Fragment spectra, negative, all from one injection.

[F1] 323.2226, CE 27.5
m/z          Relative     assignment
323.2226     999          C19H31O4- precursor
291.1967     450          C18H27O3- loss of CH4O
111.0817     82           C7H11O-
292.2007     46
195.1390     45           C12H19O2-
225.1502     44           C13H21O3- loss of C6H10O
222.1272     43
305.2123     43           C19H29O3- loss of H2O
59.0138      42           C2H3O2-
221.1184     38           C13H17O3-
253.1447     35           C14H21O4- loss of C5H10
273.1862     33           C18H25O2- loss of CH6O2
71.0501      27           C4H7O-
238.1214     27
177.1284     24           C12H17O-
254.1161     23
Interpretation: Likely formula C19H32O4 ([M-H]-, ion C19H31O4-).

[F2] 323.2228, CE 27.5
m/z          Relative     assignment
323.2224     999          C19H31O4- precursor
125.0609     696          C7H9O2-
59.0139      514          C2H3O2-
254.1522     414          C14H22O4-•
253.1440     362
209.1190     331          C12H17O3-
305.2123     296          C19H29O3- loss of H2O
291.1963     226
97.0661      185          C6H9O-
165.1286     170          C11H17O-
126.0687     127
69.9758      115
181.1229     106
151.1124     99           C10H15O-
69.9799      87
273.1869     82           C18H25O2- loss of CH6O2
57.0345      80           C3H5O-
286.1427     79
252.1360     77
124.0532     74           C7H8O2-•
83.0502      61           C5H7O-
163.1134     54           C11H15O-
95.0501      46           C6H7O-
101.0246     46           C4H5O3-
72.0947      41
84.0210      39
Interpretation: Likely formula C19H32O4 ([M-H]-, ion C19H31O4-).

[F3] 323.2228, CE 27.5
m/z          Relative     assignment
323.2226     999          C19H31O4- precursor
291.1966     367          C18H27O3- loss of CH4O
305.2112     85
111.0817     65           C7H11O-
221.1184     46           C13H17O3-
59.0138      45           C2H3O2-
195.1388     45           C12H19O2-
225.1492     45
177.1285     43           C12H17O-
222.1257     39
273.1861     39           C18H25O2- loss of CH6O2
253.1447     37           C14H21O4- loss of C5H10
137.0971     34           C9H13O-
185.1180     32           C10H17O3-
292.1993     29
238.1212     26
171.1023     19           C9H15O3-
193.1239     19           C12H17O2-
71.0502      18           C4H7O-
194.1295     18
247.2058     17
223.1337     16           C13H19O3-
254.1152     16
305.1768     16
Interpretation: Likely formula C19H32O4 ([M-H]-, ion C19H31O4-).

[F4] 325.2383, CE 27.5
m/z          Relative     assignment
325.2383     999          C19H33O4- precursor
293.2123     260          C18H29O3- loss of CH4O
137.0972     141          C9H13O-
307.2278     98
113.0973     92           C7H13O-
225.1492     73
151.1130     53           C10H15O-
275.2017     45           C18H27O2- loss of CH6O2
59.0138      43           C2H3O2-
193.1228     38
195.1390     31           C12H19O2-
227.1287     25           C12H19O4- loss of C7H14
307.1916     24
57.0344      22           C3H5O-
109.0658     22           C7H9O-
111.0815     21           C7H11O-
139.1125     21           C9H15O-
71.0501      20           C4H7O-
294.2154     20
115.0764     19           C6H11O2-
199.1341     19           C11H19O3-
209.1185     19           C12H17O3-
83.0503      17           C5H7O-
155.1077     17           C9H15O2-
81.0346      16           C5H5O-
167.1079     15           C10H15O2-
171.1392     15           C10H19O2-
69.0345      14           C4H5O-
179.1074     14           C11H15O2-
171.1025     13           C9H15O3-
229.1464     13
71.0138      12           C3H3O2-
97.0657      12           C6H9O-
249.2216     12
135.0816     11           C9H11O-
Interpretation: Composition C19H33O4-; not identified further. Class: Fatty Acyls.

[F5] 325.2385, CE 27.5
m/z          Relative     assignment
325.2382     999          C19H33O4- precursor
195.1389     203          C12H19O2-
293.2126     191          C18H29O3- loss of CH4O
310.2156     50           C18H30O4-•
139.1129     43           C9H15O-
177.1285     38           C12H17O-
197.1173     36
59.0138      34           C2H3O2-
307.2274     32
125.0969     31           C8H13O-
167.1086     28           C10H15O2-
163.1129     23           C11H15O-
275.2018     22           C18H27O2- loss of CH6O2
294.2153     21
193.1228     19
183.0125     16
71.0501      15           C4H7O-
181.1232     14           C11H17O2-
211.1341     14           C12H19O3-
153.0921     13           C9H13O2-
154.0994     13
307.1941     13
171.1022     11           C9H15O3-
57.0345      10           C3H5O-
196.1421     10
209.1190     10           C12H17O3-
309.2083     10           C18H29O4- loss of CH4
71.0138      9            C3H3O2-
97.0662      9            C6H9O-
113.0970     9            C7H13O-
165.1287     9            C11H17O-
Interpretation: Composition C19H33O4-; not identified further. Class: Fatty Acyls.

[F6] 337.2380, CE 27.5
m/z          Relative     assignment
225.1495     999          C13H21O3-
337.2382     579          C20H33O4- precursor
111.0816     292          C7H11O-
319.2274     225
239.1651     121          C14H23O3- loss of C6H10O
291.2331     73           C19H31O2- loss of CH2O2
197.1545     69           C12H21O2-
226.1528     62
227.1649     49
59.0137      42           C2H3O2-
Interpretation: Composition C20H33O4-; not identified further.

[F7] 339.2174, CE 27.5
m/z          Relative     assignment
209.1181     999          C12H17O3-
181.1234     467          C11H17O2-
307.1917     346          C18H27O4- loss of CH4O
165.1281     293          C11H17O-
245.1908     273
289.1814     272          C18H25O3- loss of CH6O2
151.1130     213          C10H15O-
97.0658      195          C6H9O-
191.1076     172          C12H15O2-
57.0344      134          C3H5O-
59.0138      130          C2H3O2-
71.0138      111          C3H3O2-
179.1075     111          C11H15O2-
111.0818     96           C7H11O-
211.1342     90           C12H19O3-
163.1126     76           C11H15O-
210.1218     75
263.2018     68           C17H27O2- loss of C2H4O3
95.0505      56           C6H7O-
191.1435     56
125.0976     46           C8H13O-
290.1855     46
246.1936     43
69.0344      42           C4H5O-
153.1288     42           C10H17O-
155.1064     42
308.1945     41
Interpretation: Likely formula C19H32O5 ([M-H]-, ion C19H31O5-). Class: Fatty Acyls.

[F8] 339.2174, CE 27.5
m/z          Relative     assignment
209.1182     999          C12H17O3-
181.1233     347          C11H17O2-
307.1924     340          C18H27O4- loss of CH4O
165.1286     296          C11H17O-
97.0662      236          C6H9O-
191.1077     225          C12H15O2-
151.1130     199          C10H15O-
245.1898     193
289.1807     186
179.1072     128
71.0137      122          C3H3O2-
127.0764     108          C7H11O2-
57.0345      102          C3H5O-
111.0814     87           C7H11O-
210.1210     84
59.0138      82           C2H3O2-
163.1130     78           C11H15O-
155.1072     65           C9H15O2-
263.2025     58           C17H27O2- loss of C2H4O3
149.0974     56           C10H13O-
211.1347     56           C12H19O3-
83.0503      55           C5H7O-
125.0967     52           C8H13O-
153.1291     51           C10H17O-
279.1958     42
177.1282     41           C12H17O-
316.0703     41
Interpretation: Likely formula C19H32O5 ([M-H]-, ion C19H31O5-). Class: Fatty Acyls.

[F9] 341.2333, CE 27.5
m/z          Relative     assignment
291.1965     999          C18H27O3- loss of CH6O2
341.2329     804          C19H33O5- precursor
309.2070     399          C18H29O4- loss of CH4O
292.2000     102
247.2065     74
127.0764     64           C7H11O2-
151.1128     59           C10H15O-
213.1136     59           C11H17O4-
59.0138      56           C2H3O2-
310.2103     51
153.0921     41           C9H13O2-
Interpretation: Likely formula C19H34O5 ([M-H]-, ion C19H33O5-).
Possible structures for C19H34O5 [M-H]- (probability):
13-Hydroxy-9-methoxy-10-oxo-11-octadecenoic acid, CCCCCC(O)C=CC(=O)C(CCCCCCCC(=O)O)OC (19%)
9-hydroxy-13-methoxy-12-oxooctadec-10-enoic acid, CCCCCC(OC)C(=O)C=CC(O)CCCCCCCC(=O)O (4%)
none of these (77%)

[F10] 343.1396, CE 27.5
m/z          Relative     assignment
59.0138      999          C2H3O2-
120.9964     99
71.0138      96           C3H3O2-
89.0244      69           C3H5O3-
Interpretation: Likely formula C16H24O8 ([M-H]-, ion C16H23O8-).

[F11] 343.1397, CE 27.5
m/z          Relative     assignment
59.0138      999          C2H3O2-
71.0138      125          C3H3O2-
121.0662     68           C8H9O-
161.0455     58           C6H9O5-
Interpretation: Likely formula C16H24O8 ([M-H]-, ion C16H23O8-).

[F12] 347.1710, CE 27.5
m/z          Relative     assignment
347.1708     999          C16H27O8- precursor
59.0138      373          C2H3O2-
71.0138      259          C3H3O2-
101.0244     156          C4H5O3-
89.0244      128          C3H5O3-
113.0245     82           C5H5O3-
85.0295      81           C4H5O2-
185.1180     65           C10H17O3-
167.1079     62           C10H15O2-
119.0351     61           C4H7O4-
83.0139      35           C4H3O2-
73.0295      31           C3H5O2-
95.0138      28           C5H3O2-
329.1620     21           C16H25O7- loss of H2O
99.0086      18           C4H3O3-
161.0455     15           C6H9O5-
Interpretation: Likely formula C16H28O8 ([M-H]-, ion C16H27O8-).

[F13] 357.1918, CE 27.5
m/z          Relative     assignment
201.1131     999          C10H17O4-
167.0713     765          C9H11O3-
321.1704     662
171.1025     369          C9H15O3-
123.0815     288          C8H11O-
229.1080     241          C11H17O5-
137.0608     206          C8H9O2-
109.0659     195          C7H9O-
125.0973     165          C8H13O-
303.1597     147
121.0656     106          C8H9O-
339.1809     104
357.1917     89           C18H29O7- precursor
59.0138      83           C2H3O2-
322.1736     82
185.0822     62           C9H13O4-
127.1125     60           C8H15O-
213.1131     57           C11H17O4-
108.0216     51
97.0659      50           C6H9O-
327.1237     49
285.1487     48
199.0974     45           C10H15O4-
71.0136      44           C3H3O2-
339.1224     43
138.0318     42
93.0344      41           C6H5O-
139.0762     41           C8H11O2-
202.1167     40
211.0968     40
Interpretation: Likely formula C18H30O7 ([M-H]-, ion C18H29O7-).

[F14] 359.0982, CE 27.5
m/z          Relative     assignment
197.0453     999          C9H9O5-
359.0977     776          C15H19O10- precursor
72.9930      719          C2HO3-
135.0452     515          C8H7O2-
179.0349     459          C9H7O4-
123.0452     273          C7H7O2-
59.0138      138          C2H3O2-
89.0244      95           C3H5O3-
71.0138      73           C3H3O2-
101.0245     54           C4H5O3-
198.0492     51
119.0348     43           C4H7O4-
179.0688     43
Interpretation: Likely formula C15H20O10 ([M-H]-, ion C15H19O10-).

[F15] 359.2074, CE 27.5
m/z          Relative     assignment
359.2073     999          C18H31O7- precursor
95.0503      91           C6H7O-
181.1233     88           C11H17O2-
241.1443     79
211.1336     65
59.0138      55           C2H3O2-
245.1389     53
113.0609     52           C6H9O2-
84.0217      50
71.0137      42           C3H3O2-
251.1290     33
171.1028     32           C9H15O3-
199.1346     28           C11H19O3-
83.0502      27           C5H7O-
213.1492     24
201.1132     20           C10H17O4-
227.1287     20           C12H19O4-
85.0295      19           C4H5O2-
141.0920     19           C8H13O2-
87.0451      18           C4H7O2-
85.0658      16           C5H9O-
57.0344      15           C3H5O-
253.1443     15
317.1965     15
97.0657      14           C6H9O-
116.9285     14
341.1955     14
73.0293      13           C3H5O2-
123.0814     13           C8H11O-
111.0815     12           C7H11O-
119.0503     12           C8H7O-
69.0345      11           C4H5O-
108.0818     11
305.1406     11
71.0501      10           C4H7O-
151.1129     10           C10H15O-
Interpretation: Likely formula C18H32O7 ([M-H]-, ion C18H31O7-).
Possible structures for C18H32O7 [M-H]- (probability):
O=C(O)CCCCCCCC(O)C1CC(O)C(C=CC(O)CCO)O1 (in silico) (11%)
O=C(O)CCCCCCCC(O)C=CC(O)C1CC(O)C(CCO)O1 (in silico) (3%)
none of these (86%)

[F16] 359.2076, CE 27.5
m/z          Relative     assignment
201.1132     999          C10H17O4-
171.1027     682          C9H15O3-
305.1756     290
359.2077     282          C18H31O7- precursor
59.0138      252          C2H3O2-
71.0138      243          C3H3O2-
151.0764     164          C9H11O2-
341.1971     137          C18H29O6- loss of H2O
323.1865     111          C18H27O5- loss of 2 H2O
97.0659      85           C6H9O-
93.0708      84           C7H9-
287.1645     82
71.0502      81           C4H7O-
213.1133     72           C11H17O4-
125.0609     61           C7H9O2-
202.1159     56
125.0972     54           C8H13O-
127.1127     54           C8H15O-
113.0608     53           C6H9O2-
143.0712     48           C7H11O3-
169.0873     47           C9H13O3-
Interpretation: Likely formula C18H32O7 ([M-H]-, ion C18H31O7-). Class: Fatty Acyls.

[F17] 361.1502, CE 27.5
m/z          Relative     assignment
199.0974     999          C10H15O4-
155.1077     881          C9H15O2-
241.1081     408          C12H17O5-
137.0972     338          C9H13O-
113.0245     283          C5H5O3-
59.0137      152          C2H3O2-
87.0451      152          C4H7O2-
85.0296      134          C4H5O2-
71.0139      132          C3H3O2-
101.0244     80           C4H5O3-
169.1238     68           C10H17O2-
213.1125     65
181.0872     63           C10H13O3-
181.1231     60           C11H17O2-
135.0815     54           C9H11O-
95.0139      53           C5H3O2-
73.0294      52           C3H5O2-
57.0344      50           C3H5O-
161.0454     50           C6H9O5-
156.1108     45
200.1008     45
70.0745      42
Interpretation: Likely formula C16H26O9 ([M-H]-, ion C16H25O9-).
Possible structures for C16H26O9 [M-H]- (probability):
CC(=CCCC(C)CC(=O)O)C(=O)OC1OC(CO)C(O)C(O)C1O (in silico) (7%)
CC(CC=CCC(C)C(=O)OC1OC(CO)C(O)C(O)C1O)C(=O)O (in silico) (3%)
none of these (90%)

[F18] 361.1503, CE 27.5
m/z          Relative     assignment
155.1077     999          C9H15O2-
199.0974     973          C10H15O4-
137.0970     104          C9H13O-
241.1081     52           C12H17O5-
59.0138      49           C2H3O2-
156.1109     49
200.1006     46
Interpretation: Likely formula C16H26O9 ([M-H]-, ion C16H25O9-).
Possible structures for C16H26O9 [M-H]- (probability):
CC(=CCCC(C)CC(=O)O)C(=O)OC1OC(CO)C(O)C(O)C1O (in silico) (7%)
CC(CC=CCC(C)C(=O)OC1OC(CO)C(O)C(O)C1O)C(=O)O (in silico) (3%)
none of these (90%)

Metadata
Study organism: Boehmeria nivea
Instrument: Q Exactive
Data set: Reference metabolome of Boehmeria nivea, several tissues, redundant spectra removed
